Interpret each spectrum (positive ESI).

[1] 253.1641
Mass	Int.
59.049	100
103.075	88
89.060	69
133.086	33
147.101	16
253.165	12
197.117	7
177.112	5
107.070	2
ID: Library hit: 2,5,8,11,14-Pentaoxahexadecan-16-ol; C11H24O6; [M+H]+; COCCOCCOCCOCCOCCO. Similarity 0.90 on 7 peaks. Elutes at 7.0 min.
Annotated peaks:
  59.049: C3H7O+
  89.060: C4H9O2+
  103.075: C5H11O2+ from *CCOCCOC
  133.086: C6H13O3+
  147.101: C7H15O3+ from *CCOCCOCCOC
  177.112: C8H17O4+ (loss of C3H8O2)
  253.165: C11H25O6+ (precursor)

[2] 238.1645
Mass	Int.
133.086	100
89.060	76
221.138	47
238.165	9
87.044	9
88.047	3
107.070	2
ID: Ion formula C10H24NO5+; adduct and structure open. Confidence 1.00. Elutes at 7.1 min.
Annotated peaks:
  87.044: C4H7O2+
  89.060: C4H9O2+
  133.086: C6H13O3+
  221.138: C10H21O5+ (loss of NH3)
  238.165: C10H24NO5+ (precursor)

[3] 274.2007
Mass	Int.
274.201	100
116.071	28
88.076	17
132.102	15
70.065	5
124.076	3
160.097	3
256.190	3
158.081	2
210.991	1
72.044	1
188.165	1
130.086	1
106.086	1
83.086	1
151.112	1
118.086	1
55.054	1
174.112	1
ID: Ion formula C14H28NO4+; adduct and structure open. Confidence 0.99. Elutes at 7.1 min.
Annotated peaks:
  70.065: C4H8N+
  72.044: C3H6NO+
  88.076: C4H10NO+
  116.071: C5H10NO2+
  124.076: C7H10NO+
  132.102: C6H14NO2+
  158.081: C7H12NO3+
  160.097: C7H14NO3+
  256.190: C14H26NO3+ (loss of H2O)
  274.201: C14H28NO4+ (precursor)

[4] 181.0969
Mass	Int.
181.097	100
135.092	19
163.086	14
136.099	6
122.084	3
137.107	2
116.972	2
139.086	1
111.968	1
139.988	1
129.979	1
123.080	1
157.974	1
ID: Ion formula C9H13N2O2+; adduct and structure open. Confidence 1.00. Elutes at 7.3 min.
Annotated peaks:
  122.084: C7H10N2+•
  135.092: C8H11N2+ (loss of CH2O2)
  136.099: C8H12N2+•
  137.107: C8H13N2+ (loss of CO2)
  139.086: C7H11N2O+ (loss of C2H2O)
  163.086: C9H11N2O+ (loss of H2O)
  181.097: C9H13N2O2+ (precursor)

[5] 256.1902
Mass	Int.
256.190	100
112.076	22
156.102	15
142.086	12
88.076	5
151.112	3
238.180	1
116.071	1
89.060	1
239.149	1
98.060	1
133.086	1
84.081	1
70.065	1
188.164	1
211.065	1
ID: Ion formula C14H26NO3+; adduct and structure open. Confidence 0.99. Elutes at 7.3 min.
Annotated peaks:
  88.076: C4H10NO+
  98.060: C5H8NO+
  112.076: C6H10NO+
  116.071: C5H10NO2+
  142.086: C7H12NO2+
  151.112: C10H15O+
  156.102: C8H14NO2+
  238.180: C14H24NO2+ (loss of H2O)
  256.190: C14H26NO3+ (precursor)

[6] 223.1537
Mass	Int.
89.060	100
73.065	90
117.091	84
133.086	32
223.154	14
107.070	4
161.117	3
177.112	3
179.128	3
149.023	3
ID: Ion formula C10H23O5+; adduct and structure open. Class: Organooxygen compounds. Confidence 1.00. Elutes at 7.4 min.
Annotated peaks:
  73.065: C4H9O+
  89.060: C4H9O2+
  117.091: C6H13O2+
  133.086: C6H13O3+ (loss of C4H10O2)
  223.154: C10H23O5+ (precursor)

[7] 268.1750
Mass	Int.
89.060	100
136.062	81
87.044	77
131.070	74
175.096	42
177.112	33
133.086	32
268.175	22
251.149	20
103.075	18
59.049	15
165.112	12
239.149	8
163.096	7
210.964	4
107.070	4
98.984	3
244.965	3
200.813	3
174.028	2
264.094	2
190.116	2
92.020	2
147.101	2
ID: Likely formula C11H22O6 ([M+NH4]+, ion C11H26NO6+). Confidence 0.93. Elutes at 7.4 min.
Annotated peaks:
  59.049: C3H7O+
  87.044: C4H7O2+
  89.060: C4H9O2+
  103.075: C5H11O2+
  131.070: C6H11O3+
  133.086: C6H13O3+
  163.096: C7H15O4+
  165.112: C7H17O4+
  175.096: C8H15O4+ (loss of C3H11NO2)
  177.112: C8H17O4+ (loss of C3H9NO2)
  239.149: C10H23O6+ (loss of CH3N)
  251.149: C11H23O6+ (loss of NH3)
  268.175: C11H26NO6+ (precursor)
Structure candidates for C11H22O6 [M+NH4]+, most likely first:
  COCCOCCOCCOCCOCC=O 22%
  methyl 3-[2-[2-(2-methoxyethoxy)ethoxy]ethoxy]propanoate, COCCOCCOCCOCCC(=O)OC 14%
  something else 64%

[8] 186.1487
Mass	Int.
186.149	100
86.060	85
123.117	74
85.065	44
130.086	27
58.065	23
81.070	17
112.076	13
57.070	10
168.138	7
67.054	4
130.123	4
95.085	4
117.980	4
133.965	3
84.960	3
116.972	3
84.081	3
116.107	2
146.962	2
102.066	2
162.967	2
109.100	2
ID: Ion formula C10H20NO2+; adduct and structure open. Confidence 1.00. Elutes at 7.4 min.
Annotated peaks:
  57.070: C4H9+
  58.065: C3H8N+
  67.054: C5H7+
  81.070: C6H9+
  85.065: C5H9O+
  86.060: C4H8NO+
  95.085: C7H11+ (loss of C3H9NO2)
  112.076: C6H10NO+ (loss of C4H10O)
  123.117: C9H15+ (loss of CH5NO2)
  130.086: C6H12NO2+ (loss of C4H8)
  130.123: C7H16NO+ (loss of C3H4O)
  168.138: C10H18NO+ (loss of H2O)
  186.149: C10H20NO2+ (precursor)

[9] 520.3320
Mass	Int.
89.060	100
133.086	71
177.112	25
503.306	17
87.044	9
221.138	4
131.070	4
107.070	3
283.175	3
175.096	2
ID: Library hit: undecaethylene glycol; C22H46O12; [M+NH4]+; OCCOCCOCCOCCOCCOCCOCCOCCOCCOCCOCCO. Compound class: Organooxygen compounds. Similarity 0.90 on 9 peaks. Elutes at 7.5 min.
Annotated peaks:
  87.044: C4H7O2+
  89.060: C4H9O2+ from *CCOCCO
  131.070: C6H11O3+
  133.086: C6H13O3+ from *CCOCCOCCO
  175.096: C8H15O4+
  177.112: C8H17O4+ from *CCOCCOCCOCCO
  221.138: C10H21O5+ from *CCOCCOCCOCCOCCO
  503.306: C22H47O12+ (loss of NH3)

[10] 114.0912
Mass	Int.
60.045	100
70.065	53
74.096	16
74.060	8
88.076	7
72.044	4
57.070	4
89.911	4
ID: Ion formula C6H12NO+; adduct and structure open. Confidence 0.94. Elutes at 7.6 min.
Annotated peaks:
  57.070: C4H9+ (loss of C2H3NO)
  60.045: C2H6NO+ (loss of C4H6)
  70.065: C4H8N+ (loss of C2H4O)
  72.044: C3H6NO+ (loss of C3H6)
  74.060: C3H8NO+ (loss of C3H4)
  88.076: C4H10NO+ (loss of C2H2)

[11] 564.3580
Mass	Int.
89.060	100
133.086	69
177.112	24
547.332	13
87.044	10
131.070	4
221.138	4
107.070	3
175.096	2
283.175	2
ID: dodecaethylene glycol, C24H50O13, [M+NH4]+, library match (level 2). SMILES OCCOCCOCCOCCOCCOCCOCCOCCOCCOCCOCCOCCO. (Organooxygen compounds). Elutes at 7.6 min.
Annotated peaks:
  87.044: C4H7O2+
  89.060: C4H9O2+ from *CCOCCO
  131.070: C6H11O3+
  133.086: C6H13O3+ from *CCOCCOCCO
  175.096: C8H15O4+
  177.112: C8H17O4+ from *CCOCCOCCOCCO
  221.138: C10H21O5+ from *CCOCCOCCOCCOCCO
  547.332: C24H51O13+ (loss of NH3)

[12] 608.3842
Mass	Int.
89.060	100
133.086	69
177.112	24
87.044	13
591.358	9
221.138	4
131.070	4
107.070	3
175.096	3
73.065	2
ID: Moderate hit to HO-PEG13-OH, OCCOCCOCCOCCOCCOCCOCCOCCOCCOCCOCCOCCOCCO; C26H54O14 as [M+NH4]+. The formula is firmer than the structure. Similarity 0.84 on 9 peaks. Elutes at 7.7 min.
Annotated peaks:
  73.065: C4H9O+
  87.044: C4H7O2+
  89.060: C4H9O2+
  133.086: C6H13O3+
  177.112: C8H17O4+
  221.138: C10H21O5+

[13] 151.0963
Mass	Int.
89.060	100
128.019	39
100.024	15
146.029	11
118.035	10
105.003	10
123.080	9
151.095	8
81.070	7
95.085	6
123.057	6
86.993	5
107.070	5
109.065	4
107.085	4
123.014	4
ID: Likely formula C6H14O4 ([M+H]+, ion C6H15O4+). Class: Organooxygen compounds. Confidence 0.98. Elutes at 7.7 min.
Annotated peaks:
  89.060: C4H9O2+ (loss of C2H6O2)
  107.070: C4H11O3+ (loss of C2H4O)
  151.095: C6H15O4+ (precursor)
Structure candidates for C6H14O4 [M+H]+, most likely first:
  Triethylene glycol, OCCOCCOCCO 58%
  something else 42%

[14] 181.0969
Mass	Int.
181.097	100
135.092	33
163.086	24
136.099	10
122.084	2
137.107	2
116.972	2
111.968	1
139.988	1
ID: Ion formula C9H13N2O2+; adduct and structure open. Confidence 1.00. Elutes at 7.8 min.
Annotated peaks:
  135.092: C8H11N2+ (loss of CH2O2)
  136.099: C8H12N2+•
  137.107: C8H13N2+ (loss of CO2)
  163.086: C9H11N2O+ (loss of H2O)
  181.097: C9H13N2O2+ (precursor)

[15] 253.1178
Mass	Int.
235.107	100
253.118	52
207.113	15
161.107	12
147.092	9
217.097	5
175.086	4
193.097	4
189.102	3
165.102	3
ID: Likely formula C12H16N2O4 ([M+H]+, ion C12H17N2O4+). Confidence 0.97. Elutes at 7.8 min.
Annotated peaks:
  147.092: C9H11N2+
  161.107: C10H13N2+ (loss of C2H4O4)
  175.086: C10H11N2O+ (loss of C2H6O3)
  207.113: C11H15N2O2+ (loss of CH2O2)
  217.097: C12H13N2O2+ (loss of 2 H2O)
  235.107: C12H15N2O3+ (loss of H2O)
  253.118: C12H17N2O4+ (precursor)
Structure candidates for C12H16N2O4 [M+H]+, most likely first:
  3-ethyl-2,5-pyrazinedipropanoic acid, CCc1nc(CCC(=O)O)cnc1CCC(=O)O 32%
  Cc1nc(CCC(=O)O)c(C)nc1CCC(=O)O 13%
  OCC1Cc2nc3c(nc2CO1)C(CO)OCC3 5%
  something else 50%

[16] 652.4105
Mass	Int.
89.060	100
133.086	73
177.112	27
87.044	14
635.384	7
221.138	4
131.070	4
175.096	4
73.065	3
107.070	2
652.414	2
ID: [M+NH4]+ of C28H58O15. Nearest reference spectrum HO-PEG14-OH, OCCOCCOCCOCCOCCOCCOCCOCCOCCOCCOCCOCCOCCOCCO; the fit is partial, so an isomer is as likely. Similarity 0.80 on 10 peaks. Elutes at 7.8 min.
Annotated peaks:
  73.065: C4H9O+
  87.044: C4H7O2+
  89.060: C4H9O2+
  131.070: C6H11O3+
  133.086: C6H13O3+
  175.096: C8H15O4+
  177.112: C8H17O4+
  221.138: C10H21O5+
  652.414: C28H62NO15+ (precursor)

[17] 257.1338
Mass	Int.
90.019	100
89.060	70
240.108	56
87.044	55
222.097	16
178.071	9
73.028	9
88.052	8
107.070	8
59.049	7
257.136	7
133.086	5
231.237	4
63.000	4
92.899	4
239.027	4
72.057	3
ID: Best ion formula, uncertain: C8H21N2O7+. Confidence 0.51. Elutes at 7.9 min.
Annotated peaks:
  59.049: C3H7O+
  73.028: C3H5O2+
  87.044: C4H7O2+
  89.060: C4H9O2+
  90.019: C2H4NO3+
  107.070: C4H11O3+
  133.086: C6H13O3+
  178.071: C6H12NO5+ (loss of C2H9NO2)
  222.097: C8H16NO6+ (loss of H2O + NH3)
  240.108: C8H18NO7+ (loss of NH3)
  257.136: C8H21N2O7+ (precursor)

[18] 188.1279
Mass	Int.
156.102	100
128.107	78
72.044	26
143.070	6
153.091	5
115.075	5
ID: Likely formula C9H17NO3 ([M+H]+, ion C9H18NO3+). Confidence 0.96. Elutes at 8.3 min.
Annotated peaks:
  72.044: C3H6NO+
  115.075: C6H11O2+ (loss of C3H7NO)
  128.107: C7H14NO+ (loss of C2H4O2)
  143.070: C7H11O3+ (loss of C2H7N)
  153.091: C9H13O2+ (loss of H2O + NH3)
  156.102: C8H14NO2+ (loss of CH4O)
Structure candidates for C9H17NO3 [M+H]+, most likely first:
  methyl 6-(dimethylamino)-6-oxohexanoate, COC(=O)CCCCC(=O)N(C)C 7%
  7-(dimethylamino)-7-oxoheptanoic acid, CN(C)C(=O)CCCCCC(=O)O 6%
  methyl 5-(dimethylamino)-2-methyl-5-oxopentanoate, COC(=O)C(C)CCC(=O)N(C)C 5%
  something else 82%

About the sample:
Source: Komagataella phaffii
Instrument: Q Exactive HF
Method: reverse phase, positive mode, DDA, Q Exactive HF
Study: Komagataella phaffii metabolites RP ACN
